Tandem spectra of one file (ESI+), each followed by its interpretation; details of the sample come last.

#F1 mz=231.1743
#1 69.0701, 4% C5H9+
#2 79.0543, 5% C6H7+
#3 81.0700, 11% C6H9+
#4 91.0541, 7% C7H7+
#5 93.0698, 15% C7H9+
#6 95.0854, 14% C7H11+
#7 97.0648, 6% C6H9O+
#8 105.0698, 10% C8H9+
#9 107.0491, 10% C7H7O+
#10 107.0855, 12% C8H11+
#11 109.1012, 7% C8H13+
#12 119.0855, 10% C9H11+
#13 121.0646, 7% C8H9O+
#14 121.1011, 29%
#15 123.0803, 16% C8H11O+
#16 131.0854, 13% C10H11+
#17 133.1010, 9% C10H13+ loss of C6H10O
#18 135.0802, 5% C9H11O+ loss of C7H12
#19 135.1167, 6% C10H15+ loss of C6H8O
#20 143.0856, 6% C11H11+ loss of C5H12O
#21 145.1011, 11% C11H13+ loss of C5H10O
#22 147.0803, 4% C10H11O+ loss of C6H12
#23 147.1167, 10% C11H15+ loss of C5H8O
#24 149.0960, 12% C10H13O+ loss of C6H10
#25 157.1011, 22% C12H13+ loss of C4H10O
#26 161.0960, 6% C11H13O+ loss of C5H10
#27 161.1323, 12% C12H17+ loss of C4H6O
#28 171.1167, 13% C13H15+ loss of C3H8O
#29 173.1323, 56% C13H17+ loss of C3H6O
#30 175.1114, 6% C12H15O+ loss of C4H8
#31 185.1323, 10% C14H17+ loss of C2H6O
#32 187.1480, 7% C14H19+ loss of C2H4O
#33 189.1634, 4% C14H21+ loss of C2H2O
#34 203.1430, 12% C14H19O+ loss of C2H4
#35 213.1635, 44% C16H21+ loss of H2O
#36 231.1742, 100% C16H23O+ precursor
Annotation?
Ion formula C16H23O+; adduct and structure open. Confidence 1.00. Eluted at 274 s.

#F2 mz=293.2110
#1 55.0547, 6% C4H7+
#2 67.0545, 12% C5H7+
#3 69.0702, 6% C5H9+
#4 71.0858, 18% C5H11+
#5 79.0544, 6% C6H7+
#6 81.0336, 7% C5H5O+
#7 81.0700, 11% C6H9+
#8 91.0542, 7% C7H7+
#9 93.0699, 12% C7H9+
#10 95.0491, 18% C6H7O+
#11 95.0855, 17% C7H11+
#12 99.0803, 12% C6H11O+
#13 105.0698, 7% C8H9+
#14 107.0855, 7% C8H11+
#15 109.1012, 8% C8H13+
#16 111.0805, 4% C7H11O+
#17 119.0855, 9% C9H11+
#18 121.1010, 4%
#19 123.0805, 5% C8H11O+
#20 131.0854, 6% C10H11+
#21 133.1010, 8% C10H13+
#22 137.0960, 8% C9H13O+
#23 141.0910, 4% C8H13O2+
#24 145.1010, 5% C11H13+
#25 149.0960, 5% C10H13O+
#26 151.1117, 100% C10H15O+
#27 159.1168, 7% C12H15+
#28 161.0959, 7% C11H13O+
#29 163.1115, 7% C11H15O+
#30 165.1273, 7% C11H17O+
#31 177.1273, 15% C12H17O+
#32 257.1898, 4% C18H25O+ loss of 2 H2O
#33 275.2004, 16% C18H27O2+ loss of H2O
#34 293.2107, 49% C18H29O3+ precursor
Best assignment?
Ion formula C18H29O3+; adduct and structure open. Confidence 1.00. Eluted at 287 s.

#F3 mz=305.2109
#1 67.0545, 15% C5H7+
#2 69.0702, 17% C5H9+
#3 71.0858, 19% C5H11+
#4 79.0543, 16% C6H7+
#5 81.0700, 20% C6H9+
#6 93.0698, 22% C7H9+
#7 95.0855, 21% C7H11+
#8 99.0804, 16% C6H11O+
#9 101.0597, 35% C5H9O2+
#10 105.0698, 24% C8H9+
#11 107.0854, 18% C8H11+
#12 109.1011, 21% C8H13+
#13 119.0854, 19% C9H11+
#14 121.0646, 18% C8H9O+
#15 129.0546, 27% C6H9O3+
#16 131.0854, 16% C10H11+
#17 133.1010, 17% C10H13+
#18 135.0804, 22% C9H11O+
#19 147.0804, 20% C10H11O+
#20 147.1167, 22% C11H15+
#21 157.1012, 20% C12H13+
#22 159.1167, 21% C12H15+
#23 161.0959, 25% C11H13O+
#24 165.0910, 29% C10H13O2+
#25 171.1166, 17% C13H15+
#26 173.1324, 15% C13H17+
#27 179.1067, 15% C11H15O2+
#28 231.1746, 19% C16H23O+ loss of C3H6O2
#29 241.1947, 16% C18H25+ loss of CH2O2 + H2O
#30 245.1899, 17% C17H25O+ loss of C2H4O2
#31 259.1690, 18% C17H23O2+ loss of C2H6O
#32 259.2052, 22% C18H27O+ loss of CH2O2
#33 273.1847, 37% C18H25O2+ loss of CH4O
#34 287.1641, 26%
#35 287.2002, 29% C19H27O2+ loss of H2O
#36 305.2108, 100% C19H29O3+ precursor
Identity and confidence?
Ion formula C19H29O3+; adduct and structure open. Confidence 1.00. Eluted at 275 s.

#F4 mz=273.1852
#1 67.0545, 7% C5H7+
#2 69.0702, 8% C5H9+
#3 81.0700, 18% C6H9+
#4 91.0541, 7% C7H7+
#5 93.0699, 8% C7H9+
#6 95.0855, 18% C7H11+
#7 105.0699, 12% C8H9+
#8 107.0855, 10% C8H11+
#9 109.1011, 9% C8H13+
#10 117.0697, 7% C9H9+
#11 119.0855, 9% C9H11+
#12 121.1011, 7%
#13 123.1167, 6% C9H15+
#14 129.0700, 6% C10H9+
#15 131.0854, 16% C10H11+
#16 133.1011, 10% C10H13+
#17 143.0854, 10% C11H11+
#18 145.1011, 16% C11H13+
#19 147.0803, 6% C10H11O+
#20 147.1167, 9% C11H15+
#21 149.0961, 6% C10H13O+
#22 157.1012, 14% C12H13+
#23 159.1170, 9% C12H15+
#24 161.0960, 6% C11H13O+
#25 171.1167, 17% C13H15+
#26 185.0964, 6% C13H13O+ loss of C5H12O
#27 185.1322, 8% C14H17+ loss of C4H8O2
#28 189.1273, 6% C13H17O+ loss of C5H8O
#29 199.1481, 5% C15H19+ loss of C3H6O2
#30 213.1636, 13% C16H21+ loss of C2H4O2
#31 227.1791, 19% C17H23+ loss of CH2O2
#32 237.1638, 5% C18H21+ loss of 2 H2O
#33 245.1900, 12% C17H25O+ loss of CO
#34 255.1747, 16% C18H23O+ loss of H2O
#35 255.2103, 6%
#36 273.1854, 100% C18H25O2+ precursor
Which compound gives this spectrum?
Ion formula C18H25O2+; adduct and structure open. Confidence 1.00. Eluted at 290 s.

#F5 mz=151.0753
#1 55.0183, 10% C3H3O+ loss of C6H8O
#2 57.0703, 6%
#3 67.0545, 18% C5H7+ loss of C4H4O2
#4 79.0543, 25% C6H7+ loss of C3H4O2
#5 81.0336, 19% C5H5O+ loss of C4H6O
#6 81.0700, 19% C6H9+ loss of C3H2O2
#7 91.0542, 18% C7H7+ loss of C2H4O2
#8 93.0698, 7% C7H9+ loss of C2H2O2
#9 95.0491, 25% C6H7O+ loss of C3H4O
#10 95.0855, 31% C7H11+ loss of C2O2
#11 105.0698, 39% C8H9+ loss of CH2O2
#12 107.0491, 60% C7H7O+ loss of C2H4O
#13 107.0855, 8% C8H11+ loss of CO2
#14 109.0647, 9% C7H9O+ loss of C2H2O
#15 109.1011, 7%
#16 119.0491, 9% C8H7O+ loss of CH4O
#17 123.0803, 100% C8H11O+ loss of CO
#18 133.0647, 8% C9H9O+ loss of H2O
#19 133.1010, 8%
#20 141.0545, 7%
#21 151.0753, 39% C9H11O2+ precursor
Identity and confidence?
Ion formula C9H11O2+; adduct and structure open. Confidence 1.00. Eluted at 286 s.

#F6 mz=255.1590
#1 57.0703, 9% C4H9+
#2 95.0854, 6% C7H11+
#3 109.1011, 20% C8H13+
#4 125.0960, 5% C8H13O+
#5 135.0804, 5% C9H11O+
#6 137.0960, 8% C9H13O+
#7 139.0752, 13% C8H11O2+
#8 149.1324, 12% C11H17+
#9 151.1480, 13% C11H19+
#10 167.1429, 9% C11H19O+ loss of C3H4O3
#11 191.1430, 5% C13H19O+ loss of CH2O2 + H2O
#12 193.1585, 4% C13H21O+ loss of CH2O3
#13 195.1378, 100% C12H19O2+ loss of C2H4O2
What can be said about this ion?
C14H23O4+; most likely C14H22O4 as [M+H]+. No structure assigned. Confidence 0.90. Eluted at 287 s.

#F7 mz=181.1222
#1 55.0547, 4% C4H7+
#2 67.0546, 52% C5H7+
#3 69.0701, 6% C5H9+
#4 71.0494, 5% C4H7O+
#5 79.0544, 33% C6H7+
#6 81.0700, 42% C6H9+
#7 83.0492, 7% C5H7O+ loss of C6H10O
#8 85.0649, 6% C5H9O+ loss of C6H8O
#9 91.0542, 9% C7H7+ loss of C4H10O2
#10 93.0699, 44% C7H9+ loss of C4H8O2
#11 95.0854, 6% C7H11+ loss of C4H6O2
#12 97.0648, 8% C6H9O+ loss of C5H8O
#13 107.0491, 6% C7H7O+ loss of C4H10O
#14 107.0855, 34% C8H11+ loss of C3H6O2
#15 117.0698, 5% C9H9+ loss of C2H8O2
#16 119.0491, 6% C8H7O+ loss of C3H10O
#17 119.0855, 12% C9H11+ loss of C2H6O2
#18 121.0648, 8% C8H9O+ loss of C3H8O
#19 121.1011, 90%
#20 135.0805, 5% C9H11O+ loss of C2H6O
#21 135.1167, 100% C10H15+ loss of CH2O2
#22 137.0597, 20% C8H9O2+ loss of C3H8
#23 145.1011, 22% C11H13+ loss of 2 H2O
#24 151.0753, 4% C9H11O2+ loss of C2H6
#25 163.1117, 28% C11H15O+ loss of H2O
#26 181.1221, 20% C11H17O2+ precursor
Annotation?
Ion formula C11H17O2+; adduct and structure open. Confidence 1.00. Eluted at 291 s.

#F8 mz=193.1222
#1 55.0547, 6% C4H7+
#2 67.0545, 16% C5H7+
#3 79.0544, 19% C6H7+
#4 81.0336, 100% C5H5O+
#5 81.0700, 14% C6H9+
#6 83.0493, 5% C5H7O+
#7 83.0856, 17% C6H11+
#8 91.0542, 26% C7H7+
#9 93.0698, 14% C7H9+
#10 95.0491, 46% C6H7O+ loss of C6H10O
#11 105.0698, 19% C8H9+ loss of C4H8O2
#12 107.0490, 11% C7H7O+ loss of C5H10O
#13 107.0854, 5% C8H11+ loss of C4H6O2
#14 109.0647, 4% C7H9O+ loss of C5H8O
#15 111.0803, 4% C7H11O+ loss of C5H6O
#16 119.0854, 19% C9H11+ loss of C3H6O2
#17 121.1011, 6%
#18 129.0697, 13% C10H9+ loss of C2H8O2
#19 131.0854, 17% C10H11+ loss of C2H6O2
#20 133.0647, 6% C9H9O+ loss of C3H8O
#21 133.1010, 57% C10H13+ loss of C2H4O2
#22 147.0803, 8% C10H11O+ loss of C2H6O
#23 147.1167, 30% C11H15+ loss of CH2O2
#24 149.0960, 11% C10H13O+ loss of C2H4O
#25 157.1011, 17% C12H13+ loss of 2 H2O
#26 175.1116, 26% C12H15O+ loss of H2O
#27 193.1221, 49% C12H17O2+ precursor
What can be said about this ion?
Ion formula C12H17O2+; adduct and structure open. Confidence 1.00. Eluted at 284 s.

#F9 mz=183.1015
#1 55.0183, 5% C3H3O+
#2 67.0545, 6% C5H7+
#3 71.0494, 5% C4H7O+
#4 79.0544, 10% C6H7+
#5 81.0700, 15% C6H9+
#6 91.0543, 6% C7H7+ loss of C3H8O3
#7 95.0855, 14% C7H11+ loss of C3H4O3
#8 97.0648, 5% C6H9O+ loss of C4H6O2
#9 105.0698, 23% C8H9+ loss of C2H6O3
#10 107.0491, 18% C7H7O+ loss of C3H8O2
#11 109.0648, 62% C7H9O+ loss of C3H6O2
#12 119.0855, 4% C9H11+ loss of CH2O2 + H2O
#13 123.0804, 42% C8H11O+ loss of C2H4O2
#14 137.0961, 14% C9H13O+ loss of CH2O2
#15 139.0753, 100% C8H11O2+ loss of C2H4O
#16 141.0696, 10%
#17 151.0391, 4%
#18 151.0753, 27% C9H11O2+ loss of CH4O
#19 155.0855, 9%
#20 165.0911, 5% C10H13O2+ loss of H2O
#21 168.0932, 5%
#22 183.1013, 56% C10H15O3+ precursor
Which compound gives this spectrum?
Ion formula C10H15O3+; adduct and structure open. Confidence 0.96. Eluted at 289 s.

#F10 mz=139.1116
#1 55.0183, 10% C3H3O+ loss of C6H12
#2 55.0547, 25% C4H7+ loss of C5H8O
#3 56.9652, 5%
#4 57.0339, 9% C3H5O+ loss of C6H10
#5 67.0545, 14% C5H7+ loss of C4H8O
#6 69.0338, 7% C4H5O+ loss of C5H10
#7 69.0701, 21% C5H9+ loss of C4H6O
#8 71.0494, 7% C4H7O+ loss of C5H8
#9 71.0858, 4% C5H11+ loss of C4H4O
#10 79.0544, 29% C6H7+ loss of C3H8O
#11 81.0700, 13% C6H9+ loss of C3H6O
#12 83.0492, 100% C5H7O+ loss of C4H8
#13 91.0542, 5% C7H7+ loss of C2H8O
#14 93.0699, 42% C7H9+ loss of C2H6O
#15 95.0492, 4% C6H7O+ loss of C3H8
#16 95.0855, 24% C7H11+ loss of C2H4O
#17 97.0648, 32% C6H9O+ loss of C3H6
#18 111.0804, 4% C7H11O+ loss of C2H4
#19 121.1011, 17%
#20 139.1116, 75% C9H15O+ precursor
Best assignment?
Ion formula C9H15O+; adduct and structure open. Confidence 1.00. Eluted at 286 s.

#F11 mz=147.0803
#1 55.0183, 2% C3H3O+ loss of C7H8
#2 55.0547, 2% C4H7+ loss of C6H4O
#3 67.0545, 4% C5H7+ loss of C5H4O
#4 79.0543, 4% C6H7+ loss of C4H4O
#5 81.0700, 3% C6H9+ loss of C4H2O
#6 91.0542, 46% C7H7+ loss of C3H4O
#7 93.0698, 3% C7H9+ loss of C3H2O
#8 105.0698, 33% C8H9+ loss of C2H2O
#9 117.0698, 5% C9H9+ loss of CH2O
#10 119.0491, 27% C8H7O+ loss of C2H4
#11 119.0854, 43% C9H11+ loss of CO
#12 123.9643, 2%
#13 129.0697, 4% C10H9+ loss of H2O
#14 137.0596, 12%
#15 147.0803, 100% C10H11O+ precursor
Best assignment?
Ion formula C10H11O+; adduct and structure open. Confidence 1.00. Eluted at 293 s.

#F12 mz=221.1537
#1 67.0546, 20% C5H7+
#2 69.0702, 8% C5H9+
#3 79.0543, 28% C6H7+
#4 81.0700, 31% C6H9+
#5 83.0492, 9% C5H7O+
#6 83.0856, 7% C6H11+
#7 85.0648, 11% C5H9O+
#8 91.0542, 18% C7H7+
#9 93.0699, 44% C7H9+
#10 95.0855, 25% C7H11+
#11 97.0648, 6% C6H9O+
#12 105.0698, 17% C8H9+
#13 107.0855, 28% C8H11+
#14 109.1011, 12% C8H13+
#15 117.0698, 11% C9H9+
#16 119.0855, 66% C9H11+
#17 121.0648, 10% C8H9O+
#18 121.1011, 54%
#19 123.0804, 8% C8H11O+ loss of C6H10O
#20 129.0698, 8%
#21 131.0854, 8% C10H11+ loss of C4H10O2
#22 133.1011, 14% C10H13+ loss of C4H8O2
#23 135.0803, 8% C9H11O+ loss of C5H10O
#24 137.0961, 9% C9H13O+ loss of C5H8O
#25 143.0855, 12% C11H11+ loss of C3H10O2
#26 147.0803, 7% C10H11O+ loss of C4H10O
#27 147.1167, 12% C11H15+ loss of C3H6O2
#28 157.1012, 7% C12H13+ loss of C2H8O2
#29 159.1168, 12% C12H15+ loss of C2H6O2
#30 161.1324, 59% C12H17+ loss of C2H4O2
#31 175.1122, 8% C12H15O+ loss of C2H6O
#32 175.1480, 45% C13H19+ loss of CH2O2
#33 185.1324, 51% C14H17+ loss of 2 H2O
#34 203.1429, 48% C14H19O+ loss of H2O
#35 203.1789, 9%
#36 221.1536, 100% C14H21O2+ precursor
Which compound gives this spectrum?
Ion formula C14H21O2+; adduct and structure open. Confidence 1.00. Eluted at 291 s.

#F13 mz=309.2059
#1 55.0183, 13% C3H3O+
#2 55.0547, 13% C4H7+
#3 57.0703, 15% C4H9+
#4 67.0545, 20% C5H7+
#5 69.0702, 13% C5H9+
#6 71.0858, 20% C5H11+
#7 79.0543, 23% C6H7+
#8 81.0700, 28% C6H9+
#9 85.0648, 15% C5H9O+
#10 91.0541, 14% C7H7+
#11 93.0698, 30% C7H9+
#12 95.0491, 17% C6H7O+
#13 95.0854, 23% C7H11+
#14 97.0647, 45% C6H9O+
#15 97.1011, 19% C7H13+
#16 99.0804, 19% C6H11O+
#17 105.0698, 17% C8H9+
#18 107.0854, 19% C8H11+
#19 109.1011, 16% C8H13+
#20 111.0804, 18% C7H11O+
#21 119.0854, 17% C9H11+
#22 123.0804, 21% C8H11O+
#23 125.0596, 39% C7H9O2+
#24 125.0960, 22% C8H13O+
#25 137.0960, 14% C9H13O+
#26 139.0752, 100% C8H11O2+
#27 147.0804, 13% C10H11O+
#28 151.1117, 15% C10H15O+
#29 165.0909, 13% C10H13O2+
#30 167.0702, 53% C9H11O3+
#31 175.1116, 14% C12H15O+
#32 193.1221, 23% C12H17O2+
#33 245.1899, 16% C17H25O+ loss of CH2O2 + H2O
#34 273.1847, 40% C18H25O2+ loss of 2 H2O
#35 291.1952, 64% C18H27O3+ loss of H2O
#36 309.2054, 41% C18H29O4+ precursor
What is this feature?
Ion formula C18H29O4+; adduct and structure open. Confidence 1.00. Eluted at 294 s.

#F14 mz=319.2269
#1 67.0545, 21% C5H7+
#2 69.0701, 19% C5H9+
#3 71.0858, 17% C5H11+
#4 79.0543, 12% C6H7+
#5 81.0700, 27% C6H9+
#6 91.0541, 17% C7H7+
#7 93.0698, 24% C7H9+
#8 95.0854, 30% C7H11+
#9 99.0804, 15% C6H11O+
#10 105.0697, 18% C8H9+
#11 107.0854, 23% C8H11+
#12 109.1010, 25% C8H13+
#13 119.0854, 19% C9H11+
#14 121.1011, 19%
#15 123.1167, 14% C9H15+
#16 131.0854, 18% C10H11+
#17 133.1010, 27% C10H13+
#18 145.1009, 22% C11H13+
#19 147.1167, 26% C11H15+
#20 149.0960, 22% C10H13O+
#21 151.1116, 39% C10H15O+
#22 157.1009, 12% C12H13+
#23 159.1166, 14% C12H15+
#24 163.1115, 21% C11H15O+
#25 171.1167, 17% C13H15+
#26 173.1322, 14% C13H17+
#27 185.1323, 15% C14H17+
#28 199.1483, 14% C15H19+
#29 203.1431, 14% C14H19O+
#30 217.1587, 12% C15H21O+
#31 255.2102, 32% C19H27+ loss of CH2O2 + H2O
#32 273.1847, 15% C18H25O2+ loss of C2H6O
#33 273.2206, 66% C19H29O+ loss of CH2O2
#34 283.2053, 12% C20H27O+ loss of 2 H2O
#35 301.2158, 47% C20H29O2+ loss of H2O
#36 319.2252, 100% C20H31O3+ precursor
Best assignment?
Ion formula C20H31O3+; adduct and structure open. Class: Prenol lipids. Confidence 1.00. Eluted at 293 s.

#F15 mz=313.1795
#1 69.0701, 5% C5H9+
#2 81.0700, 5% C6H9+
#3 95.0855, 7% C7H11+
#4 107.0855, 5% C8H11+
#5 111.0804, 7% C7H11O+
#6 112.0836, 5%
#7 113.0961, 5% C7H13O+
#8 147.0803, 25% C10H11O+
#9 173.0961, 12% C12H13O+
#10 185.0957, 6% C13H13O+
#11 187.1116, 7% C13H15O+
#12 197.0957, 7% C14H13O+
#13 199.1115, 6% C14H15O+
#14 209.0447, 4%
#15 211.1115, 49% C15H15O+
#16 225.1274, 8% C16H17O+ loss of C4H8O2
#17 267.1741, 100% C19H23O+ loss of CH2O2
#18 277.1567, 6%
#19 295.1690, 8% C20H23O2+ loss of H2O
#20 295.2207, 5%
#21 313.1787, 33% C20H25O3+ precursor
Best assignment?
Ion formula C20H25O3+; adduct and structure open. Confidence 1.00. Eluted at 284 s.

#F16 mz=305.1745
#1 67.0546, 12% C5H7+
#2 71.0858, 20% C5H11+
#3 79.0544, 13% C6H7+
#4 81.0700, 17% C6H9+
#5 85.0648, 23% C5H9O+
#6 91.0542, 15% C7H7+
#7 93.0699, 19% C7H9+
#8 95.0855, 21% C7H11+
#9 97.0648, 12% C6H9O+
#10 99.0803, 14% C6H11O+
#11 105.0698, 17% C8H9+
#12 107.0490, 13% C7H7O+
#13 107.0854, 12% C8H11+
#14 109.1011, 17% C8H13+
#15 119.0854, 16% C9H11+
#16 121.0647, 19% C8H9O+
#17 123.0803, 19% C8H11O+
#18 129.0548, 12% C6H9O3+
#19 135.0803, 13% C9H11O+
#20 137.0960, 12% C9H13O+
#21 143.0857, 12% C11H11+
#22 147.0802, 13% C10H11O+
#23 149.0595, 13% C9H9O2+
#24 161.0960, 16% C11H13O+
#25 163.0752, 15% C10H11O2+
#26 175.1117, 13% C12H15O+
#27 185.1323, 12% C14H17+
#28 189.0909, 12% C12H13O2+
#29 203.1065, 12% C13H15O2+
#30 221.1532, 16% C14H21O2+ loss of C4H4O2
#31 245.1538, 14% C16H21O2+ loss of C2H4O2
#32 259.1699, 23% C17H23O2+ loss of CH2O2
#33 273.1847, 17%
#34 287.1638, 39% C18H23O3+ loss of H2O
#35 287.2001, 20%
#36 305.1731, 100% C18H25O4+ precursor
What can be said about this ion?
Ion formula C18H25O4+; adduct and structure open. Confidence 0.98. Eluted at 281 s.

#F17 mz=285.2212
#1 67.0545, 6% C5H7+
#2 71.0858, 8% C5H11+
#3 81.0700, 7% C6H9+
#4 91.0542, 7% C7H7+
#5 95.0855, 7% C7H11+
#6 105.0335, 19% C7H5O+
#7 106.0368, 11%
#8 117.0697, 6% C9H9+
#9 119.0855, 7% C9H11+
#10 129.0698, 37% C10H9+
#11 131.0491, 7% C9H7O+
#12 131.0854, 18% C10H11+
#13 143.0854, 8% C11H11+
#14 145.1011, 25% C11H13+
#15 155.0854, 7% C12H11+
#16 157.1010, 13% C12H13+
#17 159.1170, 7% C12H15+
#18 169.1012, 15% C13H13+
#19 171.1167, 55% C13H15+
#20 173.0961, 14% C12H13O+
#21 173.1322, 7% C13H17+
#22 181.0498, 21%
#23 183.1167, 17% C14H15+
#24 185.1324, 11% C14H17+
#25 187.1478, 8% C14H19+ loss of C6H10O
#26 197.1323, 23% C15H17+ loss of C5H12O
#27 201.1273, 13% C14H17O+ loss of C6H12
#28 201.1636, 16% C15H21+ loss of C5H8O
#29 211.1482, 11% C16H19+ loss of C4H10O
#30 215.1430, 9% C15H19O+ loss of C5H10
#31 225.0913, 8%
#32 239.1792, 23% C18H23+ loss of C2H6O
#33 253.0856, 18%
#34 267.1745, 10%
#35 267.2106, 27% C20H27+ loss of H2O
#36 285.2212, 100% C20H29O+ precursor
Identity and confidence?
Ion formula C20H29O+; adduct and structure open. Confidence 1.00. Eluted at 291 s.

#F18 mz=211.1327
#1 55.0547, 20% C4H7+
#2 57.0339, 6% C3H5O+
#3 67.0545, 20% C5H7+
#4 69.0338, 8% C4H5O+
#5 69.0701, 9% C5H9+
#6 79.0543, 22% C6H7+
#7 81.0336, 100% C5H5O+
#8 81.0699, 26% C6H9+
#9 83.0492, 39% C5H7O+
#10 83.0856, 44% C6H11+
#11 91.0542, 26% C7H7+
#12 93.0698, 16% C7H9+
#13 95.0491, 39% C6H7O+
#14 95.0854, 9% C7H11+
#15 97.0284, 4% C5H5O2+
#16 97.0647, 5% C6H9O+
#17 97.1011, 10% C7H13+
#18 105.0698, 20% C8H9+
#19 107.0490, 8% C7H7O+
#20 107.0854, 9% C8H11+
#21 109.0647, 8% C7H9O+
#22 111.0803, 14% C7H11O+
#23 119.0854, 22% C9H11+ loss of C3H8O3
#24 121.1010, 9%
#25 129.0697, 14% C10H9+ loss of C2H10O3
#26 131.0854, 16% C10H11+ loss of C2H8O3
#27 133.0647, 5% C9H9O+ loss of C3H10O2
#28 133.1010, 15% C10H13+ loss of C2H6O3
#29 147.0803, 5% C10H11O+ loss of C2H8O2
#30 147.1166, 21% C11H15+ loss of CH2O2 + H2O
#31 149.0960, 9% C10H13O+ loss of C2H6O2
#32 157.1011, 24% C12H13+ loss of 3 H2O
#33 165.1272, 4% C11H17O+ loss of CH2O2
#34 175.1116, 24% C12H15O+ loss of 2 H2O
#35 193.1221, 45% C12H17O2+ loss of H2O
#36 211.1326, 18% C12H19O3+ precursor
Best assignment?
Ion formula C12H19O3+; adduct and structure open. Confidence 1.00. Eluted at 280 s.

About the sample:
Source given for the study: environmental samples
Instrument: Q Exactive
Preparation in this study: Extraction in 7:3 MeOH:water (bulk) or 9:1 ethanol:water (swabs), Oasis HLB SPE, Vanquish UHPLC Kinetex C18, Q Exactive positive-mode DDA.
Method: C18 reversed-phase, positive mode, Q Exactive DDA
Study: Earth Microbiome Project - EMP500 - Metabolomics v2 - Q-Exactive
